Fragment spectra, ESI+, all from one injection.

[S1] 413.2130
174.968 7
186.970 3
198.113 20 C10H16NO3+
216.124 100 C10H18NO4+
217.127 13
231.987 4
234.133 25 C10H20NO5+
377.192 5 C16H29N2O8+ (2 H2O lost)
395.209 5
413.213 22 precursor
Assignment: Likely formula C16H32N2O10 ([M+H]+, ion C16H33N2O10+). Class: Organooxygen compounds. RT 0.2 min.
Structure candidates for C16H32N2O10 [M+H]+, most likely first: 0.06 O=C(CNCCCCNCC(=O)C(O)C(O)C(O)CO)C(O)C(O)C(O)CO (in silico); 0.05 OC1COC(O)(CNCCCCNCC2(O)OCC(O)C(O)C2O)C(O)C1O (in silico); 0.89 something else

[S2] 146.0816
67.043 4
82.066 100 C5H8N+ (CH2O2 + H2O lost)
83.069 6
84.045 28 C4H6NO+ (C2H6O2 lost)
100.076 100 C5H10NO+ (CH2O2 lost)
101.079 5
146.081 12 precursor
Assignment: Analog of threonine (CC(O)C(N)C(=O)O); mass difference +26.0157, +C2H2. (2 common, 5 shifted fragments) That gives C6H11NO3 ([M+H]+). Probably C2H2 more (two carbons and a double bond); the site is not known. The scaffold is a hypothesis. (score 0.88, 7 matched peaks). RT 0.3 min.

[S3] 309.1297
84.045 13 C4H6NO+
97.029 20 C5H5O2+
98.984 11
102.056 5 C4H8NO2+
114.055 11 C5H8NO2+
126.055 12 C6H8NO2+
127.039 8 C6H7O3+
130.050 100 C5H8NO3+
133.062 6 C4H9N2O3+
134.060 13 C8H8NO+
136.076 7 C8H10NO+
138.055 6 C7H8NO2+
142.050 14 C6H8NO3+
144.064 7
146.080 5
150.057 6
152.069 5
161.069 5
162.057 8
162.075 11
164.072 10 C9H10NO2+
179.082 5 C9H11N2O2+
180.066 9 C9H10NO3+
192.065 13
194.081 5
196.060 8
208.060 54 C10H10NO4+
209.092 8
210.074 7
225.087 53 C10H13N2O4+ (CH8O4 lost)
226.074 6
228.087 11 C10H14NO5+ (CH7NO3 lost)
238.072 13 C11H12NO5+ (H9NO3 lost)
256.081 4 C11H14NO6+ (2 H2O + NH3 lost)
273.107 14
274.092 5 C11H16NO7+ (H2O + NH3 lost)
Assignment: Likely formula C11H20N2O8 ([M+H]+, ion C11H21N2O8+). Class: Carboxylic acids and derivatives. RT 0.3 min.
Structure candidates for C11H20N2O8 [M+H]+, most likely first: 0.45 NC(=O)CCC(NCC(=O)C(O)C(O)C(O)CO)C(=O)O; 0.03 NC(=O)CCC(NC(C=O)C(O)C(O)C(O)CO)C(=O)O (in silico); 0.52 something else

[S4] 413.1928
135.042 4
145.028 5
150.091 12 C9H12NO+
163.040 100 C9H7O3+
164.043 8
167.119 11 C9H15N2O+
180.100 3
197.127 6
198.112 8 C10H16NO3+
215.140 5 C10H19N2O3+
216.124 8 C10H18NO4+
234.114 6 C13H16NO3+
329.150 38 C18H21N2O4+ (CH8O4 lost)
330.155 6
359.158 5
395.182 4 C19H27N2O7+ (H2O lost)
Assignment: Likely formula C19H28N2O8 ([M+H]+, ion C19H29N2O8+). RT 0.6 min.
Structure candidates for C19H28N2O8 [M+H]+, most likely first: 0.17 O=C(C=Cc1ccc(O)c(O)c1)NCCCCNCC(=O)C(O)C(O)C(O)CO (in silico); 0.83 something else

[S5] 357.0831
151.038 4
183.026 3
195.027 3
207.029 100 C10H7O5+
208.032 13
209.037 4
219.029 15 C11H7O5+
221.010 6
221.045 11 C11H9O5+
231.031 4
233.044 10 C12H9O5+
235.025 19 C11H7O6+
237.040 16 C11H9O6+
245.045 3 C13H9O5+
247.059 4
249.039 8
257.051 4
261.041 18 C13H9O6+ (C2H8O4 lost)
267.050 4 C12H11O7+ (C3H6O3 lost)
275.057 3
279.051 6 C13H11O7+ (C2H6O3 lost)
285.044 5
303.048 20
321.060 5 C15H13O8+ (2 H2O lost)
339.069 6
Assignment: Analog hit: Isobiflorin | Cc1cc(=O)c2c(O)cc(O)c(C3OC(CO)C(O)C(O)C3O)c2o1 | [M+H]+ | delta +1.9793 | +O -CH2. 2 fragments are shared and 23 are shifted. Likely C15H16O10, observed as [M+H]+. Treat the relationship as a lead only. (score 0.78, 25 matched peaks). RT 0.7 min.

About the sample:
Source given for the study: food metagenome
Instrument: maXis
Setting: solid material, frozen
Material: Pepper_hot_chili_raw
Food category: food_source_plant
Method: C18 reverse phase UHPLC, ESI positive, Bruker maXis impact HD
Extract: ethanol-water (19:1)
Data set: GFOP - Food - Beverage - Data set 1
MassIVE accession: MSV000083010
